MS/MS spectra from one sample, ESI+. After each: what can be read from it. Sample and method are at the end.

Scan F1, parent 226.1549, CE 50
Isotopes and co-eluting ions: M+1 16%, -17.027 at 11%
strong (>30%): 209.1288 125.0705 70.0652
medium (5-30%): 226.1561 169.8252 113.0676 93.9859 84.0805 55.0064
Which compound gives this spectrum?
Ion C11H20N3O2+, likely [M+H]+ of C11H19N3O2; structure open. (p = 0.80). Observed at 18.3 min.
Possible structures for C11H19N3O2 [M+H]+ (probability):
NCCCCC1NC(=O)C2CCCN2C1=O (0.30)
other (0.70)
Peaks:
70.0652 C4H8N+
84.0805 C5H10N+
125.0705 C6H9N2O+
209.1288 C11H17N2O2+
226.1561 C11H20N3O2+ precursor

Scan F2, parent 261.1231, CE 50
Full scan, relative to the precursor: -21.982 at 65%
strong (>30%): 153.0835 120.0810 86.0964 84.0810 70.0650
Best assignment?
Ion formula C14H17N2O3+; adduct and structure open. (p = 0.93). Observed at 18.4 min.
Peaks:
70.0650 C4H8N+
84.0810 C5H10N+
86.0964 C5H12N+
120.0810 C8H10N+

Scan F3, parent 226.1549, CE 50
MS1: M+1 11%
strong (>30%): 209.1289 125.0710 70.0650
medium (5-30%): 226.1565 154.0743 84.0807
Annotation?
Ion C11H20N3O2+, likely [M+H]+ of C11H19N3O2; structure open. Class: Carboxylic acids and derivatives. (p = 0.82). Observed at 18.4 min.
Possible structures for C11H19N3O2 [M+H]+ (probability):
NCCCCC1NC(=O)C2CCCN2C1=O (0.30)
other (0.70)
Peaks:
70.0650 C4H8N+
84.0807 C5H10N+
125.0710 C6H9N2O+
154.0743 C7H10N2O2+•
209.1289 C11H17N2O2+
226.1565 C11H20N3O2+ precursor

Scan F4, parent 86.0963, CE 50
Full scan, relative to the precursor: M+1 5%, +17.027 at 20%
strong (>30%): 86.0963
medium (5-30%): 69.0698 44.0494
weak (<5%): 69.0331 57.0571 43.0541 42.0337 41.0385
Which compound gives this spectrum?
Ion formula C5H12N+; adduct and structure open. Possibly formed in the source. (p = 1.00). Observed at 18.3 min.
Peaks:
41.0385 C3H5+
42.0337 C2H4N+
43.0541 C3H7+
44.0494 C2H6N+
69.0698 C5H9+
86.0963 C5H12N+ precursor

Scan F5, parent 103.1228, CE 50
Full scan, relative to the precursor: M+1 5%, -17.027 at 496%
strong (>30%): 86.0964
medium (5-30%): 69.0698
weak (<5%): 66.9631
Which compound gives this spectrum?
Ion C5H15N2+, likely [M+H]+ of C5H14N2; structure open. Class: Organonitrogen compounds. (p = 0.91). Observed at 18.3 min.
Possible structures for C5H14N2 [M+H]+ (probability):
Cadaverine, NCCCCCN (0.37)
Dimethylaminopropylamine, CN(C)CCCN (0.08)
N'-methyl-N'-propan-2-ylmethanediamine, CC(C)N(C)CN (0.06)
other (0.49)
Peaks:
86.0964 C5H12N+

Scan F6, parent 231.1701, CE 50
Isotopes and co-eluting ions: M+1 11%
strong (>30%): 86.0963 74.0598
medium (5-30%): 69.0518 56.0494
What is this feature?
Ion C11H23N2O3+, likely [M+H]+ of C11H22N2O3; structure open. Class: Carboxylic acids and derivatives. (p = 0.95). Observed at 18.3 min.
Peaks:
56.0494 C3H6N+
74.0598 C3H8NO+
86.0963 C5H12N+

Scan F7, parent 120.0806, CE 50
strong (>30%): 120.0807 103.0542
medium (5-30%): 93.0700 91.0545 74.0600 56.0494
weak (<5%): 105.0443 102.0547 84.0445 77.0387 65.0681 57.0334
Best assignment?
Ion formula C8H10N+; adduct and structure open. Possibly formed in the source. (p = 1.00). Observed at 18.3 min.
Peaks:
56.0494 C3H6N+
77.0387 C6H5+
91.0545 C7H7+
93.0700 C7H9+
103.0542 C8H7+
120.0807 C8H10N+ precursor

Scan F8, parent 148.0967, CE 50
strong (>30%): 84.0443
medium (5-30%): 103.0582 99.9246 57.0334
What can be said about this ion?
Ion formula C6H14NO3+; adduct and structure open. (p = 1.00). Observed at 18.4 min.
Peaks:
57.0334 C3H5O+
84.0443 C4H6NO+

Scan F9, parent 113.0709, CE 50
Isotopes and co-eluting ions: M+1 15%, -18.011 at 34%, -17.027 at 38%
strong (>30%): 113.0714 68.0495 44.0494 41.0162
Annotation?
Ion formula C5H9N2O+; adduct and structure open. (p = 0.97). Observed at 18.4 min.
Peaks:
44.0494 C2H6N+
68.0495 C4H6N+
113.0714 C5H9N2O+ precursor

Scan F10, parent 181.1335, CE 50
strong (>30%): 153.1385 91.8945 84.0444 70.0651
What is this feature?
Ion formula C10H17N2O+; adduct and structure open. (p = 1.00). Observed at 18.3 min.
Peaks:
70.0651 C4H8N+
84.0444 C4H6NO+
153.1385 C9H17N2+

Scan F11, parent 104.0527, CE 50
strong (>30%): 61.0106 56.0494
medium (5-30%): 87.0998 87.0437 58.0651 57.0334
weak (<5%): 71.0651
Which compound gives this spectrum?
Ion C4H10NS+, likely [M+H]+ of C4H9NS; structure open. (p = 0.92). Observed at 18.4 min.
Possible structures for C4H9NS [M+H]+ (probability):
CSCCC=N (in silico) (0.17)
1-(methylsulfanylmethyl)aziridine, CSCN1CC1 (0.10)
N-(methylsulfanylmethyl)ethenamine, C=CNCSC (0.05)
other (0.68)
Peaks:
56.0494 C3H6N+
58.0651 C3H8N+
61.0106 C2H5S+

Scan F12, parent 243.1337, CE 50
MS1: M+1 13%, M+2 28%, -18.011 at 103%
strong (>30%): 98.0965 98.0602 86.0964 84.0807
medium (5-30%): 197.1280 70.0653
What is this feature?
Ion formula C11H19N2O4+; adduct and structure open. (p = 0.99). Observed at 18.4 min.
Peaks:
70.0653 C4H8N+
84.0807 C5H10N+
86.0964 C5H12N+
98.0602 C5H8NO+
98.0965 C6H12N+
197.1280 C10H17N2O2+

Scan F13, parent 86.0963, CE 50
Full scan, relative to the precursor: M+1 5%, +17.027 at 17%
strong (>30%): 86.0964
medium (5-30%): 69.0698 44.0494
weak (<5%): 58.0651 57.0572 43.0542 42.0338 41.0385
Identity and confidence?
Ion formula C5H12N+; adduct and structure open. Possibly formed in the source. (p = 1.00). Observed at 18.4 min.
Peaks:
41.0385 C3H5+
42.0338 C2H4N+
43.0542 C3H7+
44.0494 C2H6N+
58.0651 C3H8N+
69.0698 C5H9+
86.0964 C5H12N+ precursor

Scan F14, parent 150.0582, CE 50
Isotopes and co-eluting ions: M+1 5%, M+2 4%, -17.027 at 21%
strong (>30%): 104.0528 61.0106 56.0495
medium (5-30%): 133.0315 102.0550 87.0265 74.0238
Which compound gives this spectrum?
C5H11NO2S, seen as [M+H]+. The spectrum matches Methionine, O=C(O)C(N)CCSC (MSI level 2). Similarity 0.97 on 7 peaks. Observed at 18.4 min.
Peaks:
56.0495 C3H6N+
61.0106 C2H5S+
74.0238 C2H4NO2+
87.0265 C4H7S+
102.0550 C4H8NO2+
104.0528 C4H10NS+
133.0315 C5H9O2S+

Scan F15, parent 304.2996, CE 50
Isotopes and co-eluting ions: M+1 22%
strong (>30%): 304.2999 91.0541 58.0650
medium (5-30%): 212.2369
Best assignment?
Ion formula C21H38N+; adduct and structure open. Class: Benzene and substituted derivatives. (p = 1.00). Observed at 18.4 min.
Peaks:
58.0650 C3H8N+
91.0541 C7H7+
212.2369 C14H30N+
304.2999 C21H38N+ precursor

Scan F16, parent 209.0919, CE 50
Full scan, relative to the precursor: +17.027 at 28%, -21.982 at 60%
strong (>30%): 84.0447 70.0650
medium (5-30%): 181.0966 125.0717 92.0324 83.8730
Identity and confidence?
Ion formula C10H13N2O3+; adduct and structure open. (p = 1.00). Observed at 18.4 min.
Possible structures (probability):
1,7-diazatricyclo[7.3.0.03,7]dodecane-2,6,8-trione, O=C1C2CCC(=O)N2C(=O)C2CCCN12 as [M+H]+ (0.21)
Cyclo(Pro-Glu), O=C(O)CCC1NC(=O)C2CCCN2C1=O as [M+H-H2O]+ (0.10)
PyroGlu-Pro, O=C1CCC(C(=O)N2CCCC2C(=O)O)N1 as [M+H-H2O]+ (0.06)
other (0.63)
Peaks:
70.0650 C4H8N+
84.0447 C4H6NO+
125.0717 C6H9N2O+
181.0966 C9H13N2O2+

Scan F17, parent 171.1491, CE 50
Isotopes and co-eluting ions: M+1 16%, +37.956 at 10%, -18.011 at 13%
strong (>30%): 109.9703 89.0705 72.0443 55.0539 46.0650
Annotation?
Ion C9H19N2O+, likely [M+H]+ of C9H18N2O; structure open. Class: Organic carbonic acids and derivatives. (p = 0.92). Observed at 18.4 min.
Possible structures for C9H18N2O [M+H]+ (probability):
3-Cyclohexyl-1,1-dimethylurea, CN(C)C(=O)NC1CCCCC1 (0.15)
other (0.85)
Peaks:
46.0650 C2H8N+
55.0539 C4H7+
72.0443 C3H6NO+
89.0705 C3H9N2O+

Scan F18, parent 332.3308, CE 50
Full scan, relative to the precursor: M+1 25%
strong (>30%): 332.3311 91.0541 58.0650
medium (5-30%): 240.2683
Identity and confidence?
Benzyl-dimethyl-tetradecylammonium, CCCCCCCCCCCCCC[N+](C)(C)Cc1ccccc1 or a close isomer (C23H42N, [M]+). Class: Benzene and substituted derivatives. (p = 0.97). Observed at 18.4 min.
Possible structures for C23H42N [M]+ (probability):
Benzyl-dimethyl-tetradecylammonium, CCCCCCCCCCCCCC[N+](C)(C)Cc1ccccc1 (0.97)
other (0.03)
Peaks:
58.0650 C3H8N+
91.0541 C7H7+
240.2683 C16H34N+
332.3311 C23H42N+ precursor

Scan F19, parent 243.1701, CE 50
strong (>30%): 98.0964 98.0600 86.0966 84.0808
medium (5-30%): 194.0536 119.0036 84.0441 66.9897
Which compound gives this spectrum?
Ion formula C12H23N2O3+; adduct and structure open. (p = 0.96). Observed at 18.4 min.
Peaks:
84.0441 C4H6NO+
84.0808 C5H10N+
86.0966 C5H12N+
98.0600 C5H8NO+
98.0964 C6H12N+

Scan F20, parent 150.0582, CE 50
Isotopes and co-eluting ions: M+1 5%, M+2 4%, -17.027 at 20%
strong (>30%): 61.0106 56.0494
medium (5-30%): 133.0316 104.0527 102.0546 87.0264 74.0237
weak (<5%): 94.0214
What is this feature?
[M+H]+ of Methionine (C5H11NO2S); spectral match. CSCCC(N)C(=O)O. Class: Organic acids and derivatives > Carboxylic acids and derivatives. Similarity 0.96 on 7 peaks. Observed at 18.4 min.
Peaks:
56.0494 C3H6N+
61.0106 C2H5S+
74.0237 C2H4NO2+
87.0264 C4H7S+
102.0546 C4H8NO2+
104.0527 C4H10NS+
133.0316 C5H9O2S+

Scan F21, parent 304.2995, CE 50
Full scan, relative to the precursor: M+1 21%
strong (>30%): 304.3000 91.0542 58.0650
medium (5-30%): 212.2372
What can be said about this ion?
Benzododecinium, CCCCCCCCCCCC[N+](C)(C)Cc1ccccc1 or a close isomer (C21H38N, [M]+). Class: Benzene and substituted derivatives. (p = 0.97). Observed at 18.3 min.
Possible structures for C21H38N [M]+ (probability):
Benzododecinium, CCCCCCCCCCCC[N+](C)(C)Cc1ccccc1 (0.97)
other (0.03)
Peaks:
58.0650 C3H8N+
91.0542 C7H7+
212.2372 C14H30N+
304.3000 C21H38N+ precursor

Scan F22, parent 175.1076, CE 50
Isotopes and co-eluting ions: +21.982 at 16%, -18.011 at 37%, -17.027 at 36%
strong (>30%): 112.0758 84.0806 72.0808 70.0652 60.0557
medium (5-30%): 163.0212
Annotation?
Ion formula C7H15N2O3+; adduct and structure open. Class: Carboxylic acids and derivatives. (p = 0.99). Observed at 18.3 min.
Possible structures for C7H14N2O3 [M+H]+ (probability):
N-epsilon-Formyl-L-lysine, NC(CCCCNC=O)C(=O)O (0.19)
other (0.81)
Peaks:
70.0652 C4H8N+
72.0808 C4H10N+
84.0806 C5H10N+
112.0758 C6H10NO+

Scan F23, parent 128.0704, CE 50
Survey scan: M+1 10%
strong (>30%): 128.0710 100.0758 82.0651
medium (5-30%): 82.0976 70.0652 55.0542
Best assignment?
Ion C6H10NO2+, likely [M+H]+ of C6H9NO2; structure open. (p = 0.83). Observed at 18.3 min.
Peaks:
55.0542 C4H7+
70.0652 C4H8N+
82.0651 C5H8N+
100.0758 C5H10NO+
128.0710 C6H10NO2+ precursor

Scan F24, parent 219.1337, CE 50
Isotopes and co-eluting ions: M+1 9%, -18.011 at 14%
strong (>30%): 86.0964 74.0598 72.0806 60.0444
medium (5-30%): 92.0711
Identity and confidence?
Ion formula C9H19N2O4+; adduct and structure open. Class: Carboxylic acids and derivatives. (p = 1.00). Observed at 18.3 min.
Peaks:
60.0444 C2H6NO+
72.0806 C4H10N+
74.0598 C3H8NO+
86.0964 C5H12N+
92.0711 C3H10NO2+

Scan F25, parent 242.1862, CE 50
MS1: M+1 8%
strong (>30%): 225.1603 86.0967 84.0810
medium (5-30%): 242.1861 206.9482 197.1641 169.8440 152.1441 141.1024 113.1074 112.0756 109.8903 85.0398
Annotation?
Ion C12H24N3O2+, likely [M+H]+ of C12H23N3O2; structure open. (p = 0.74). Observed at 18.4 min.
Possible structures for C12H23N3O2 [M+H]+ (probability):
3-(4-aminobutyl)-6-(2-methylpropyl)piperazine-2,5-dione, CC(C)CC1NC(=O)C(CCCCN)NC1=O (0.34)
3-(4-aminobutyl)-6-[(2S)-butan-2-yl]piperazine-2,5-dione, CCC(C)C1NC(=O)C(CCCCN)NC1=O (in silico) (0.12)
other (0.54)
Peaks:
84.0810 C5H10N+
85.0398 C3H5N2O+
86.0967 C5H12N+
112.0756 C6H10NO+
113.1074 C6H13N2+
141.1024 C7H13N2O+
152.1441 C10H18N+
197.1641 C11H21N2O+
225.1603 C12H21N2O2+
242.1861 C12H24N3O2+ precursor

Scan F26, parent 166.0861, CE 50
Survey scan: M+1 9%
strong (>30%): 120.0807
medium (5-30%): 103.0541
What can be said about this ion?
Putatively Phenylalanine (C9H11NO2, [M+H]+): NC(Cc1ccccc1)C(=O)O. Observed at 18.4 min.
Peaks:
103.0541 C8H7+
120.0807 C8H10N+

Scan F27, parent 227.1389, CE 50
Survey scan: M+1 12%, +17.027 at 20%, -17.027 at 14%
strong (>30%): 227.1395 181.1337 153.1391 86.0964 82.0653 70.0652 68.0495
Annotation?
Ion C11H19N2O3+, likely [M+H]+ of C11H18N2O3; structure open. Class: Carboxylic acids and derivatives. (p = 0.96). Observed at 18.4 min.
Possible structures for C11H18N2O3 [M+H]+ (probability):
cyclo(L-Leu-L-4-Hyp), CC(C)CC1NC(=O)C2CC(O)CN2C1=O (0.12)
CC(C)CC1NC(=O)C2C(O)CCN2C1=O (0.10)
CCC(C)C1NC(=O)C2C(O)CCN2C1=O (0.07)
CCC(C)C1NC(=O)C2CCC(O)N2C1=O (0.04)
Staphyloamide A, CCC(C)C1NC(=O)C2(O)CCCN2C1=O (0.04)
other (0.63)
Peaks:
68.0495 C4H6N+
70.0652 C4H8N+
82.0653 C5H8N+
86.0964 C5H12N+
153.1391 C9H17N2+
181.1337 C10H17N2O+
227.1395 C11H19N2O3+ precursor

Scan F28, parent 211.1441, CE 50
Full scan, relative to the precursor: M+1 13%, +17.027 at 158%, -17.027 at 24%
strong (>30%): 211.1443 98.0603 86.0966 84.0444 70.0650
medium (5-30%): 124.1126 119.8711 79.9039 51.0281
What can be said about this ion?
Ion C11H19N2O2+, likely [M+H]+ of C11H18N2O2; structure open. Class: Carboxylic acids and derivatives. (p = 1.00). Observed at 18.4 min.
Peaks:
70.0650 C4H8N+
84.0444 C4H6NO+
86.0966 C5H12N+
98.0603 C5H8NO+
124.1126 C8H14N+
211.1443 C11H19N2O2+ precursor

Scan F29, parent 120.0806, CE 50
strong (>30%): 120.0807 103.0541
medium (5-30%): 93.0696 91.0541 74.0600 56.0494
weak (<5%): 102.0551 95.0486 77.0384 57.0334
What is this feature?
Ion formula C8H10N+; adduct and structure open. Possibly formed in the source. (p = 1.00). Observed at 18.4 min.
Peaks:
56.0494 C3H6N+
77.0384 C6H5+
91.0541 C7H7+
93.0696 C7H9+
103.0541 C8H7+
120.0807 C8H10N+ precursor

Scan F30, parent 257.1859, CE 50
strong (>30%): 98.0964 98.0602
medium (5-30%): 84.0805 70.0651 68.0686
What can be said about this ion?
Ion formula C13H25N2O3+; adduct and structure open. (p = 0.97). Observed at 18.4 min.
Peaks:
70.0651 C4H8N+
84.0805 C5H10N+
98.0602 C5H8NO+
98.0964 C6H12N+

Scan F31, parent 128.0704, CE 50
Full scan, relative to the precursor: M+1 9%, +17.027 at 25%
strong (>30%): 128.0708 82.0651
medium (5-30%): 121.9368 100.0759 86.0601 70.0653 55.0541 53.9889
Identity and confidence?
Ion formula C6H10NO2+; adduct and structure open. (p = 1.00). Observed at 18.4 min.
Peaks:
55.0541 C4H7+
70.0653 C4H8N+
82.0651 C5H8N+
86.0601 C4H8NO+
100.0759 C5H10NO+
128.0708 C6H10NO2+ precursor

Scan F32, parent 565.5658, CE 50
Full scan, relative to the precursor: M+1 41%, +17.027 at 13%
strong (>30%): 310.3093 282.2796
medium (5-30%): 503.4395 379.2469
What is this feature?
Ion formula C36H73N2O2+; adduct and structure open. (p = 0.95). Observed at 18.4 min.
Possible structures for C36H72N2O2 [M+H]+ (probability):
N-[2-(hexadecanoylamino)ethyl]octadecanamide, CCCCCCCCCCCCCCCCCC(=O)NCCNC(=O)CCCCCCCCCCCCCCC (0.28)
N-[4-(hexadecanoylamino)butyl]hexadecanamide, CCCCCCCCCCCCCCCC(=O)NCCCCNC(=O)CCCCCCCCCCCCCCC (0.04)
other (0.68)
Peaks:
282.2796 C18H36NO+
310.3093 C20H40NO+

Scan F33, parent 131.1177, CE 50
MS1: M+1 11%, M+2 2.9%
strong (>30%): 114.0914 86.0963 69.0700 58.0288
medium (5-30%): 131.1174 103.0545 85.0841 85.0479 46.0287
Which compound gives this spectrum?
Ion C6H15N2O+, likely [M+H]+ of C6H14N2O; structure open. (p = 0.97). Observed at 18.4 min.
Possible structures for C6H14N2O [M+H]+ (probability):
N-(5-aminopentyl)formamide, NCCCCCNC=O (0.45)
other (0.55)
Peaks:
46.0287 CH4NO+
58.0288 C2H4NO+
69.0700 C5H9+
86.0963 C5H12N+
114.0914 C6H12NO+
131.1174 C6H15N2O+ precursor

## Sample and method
Sample origin: Escherichia coli
Mass spectrometer: Thermo Orbitrap Exploris 240
This injection: material: culture supernatant; strain: clinical isolate; dose: 4x MIC; time: 4 h
Data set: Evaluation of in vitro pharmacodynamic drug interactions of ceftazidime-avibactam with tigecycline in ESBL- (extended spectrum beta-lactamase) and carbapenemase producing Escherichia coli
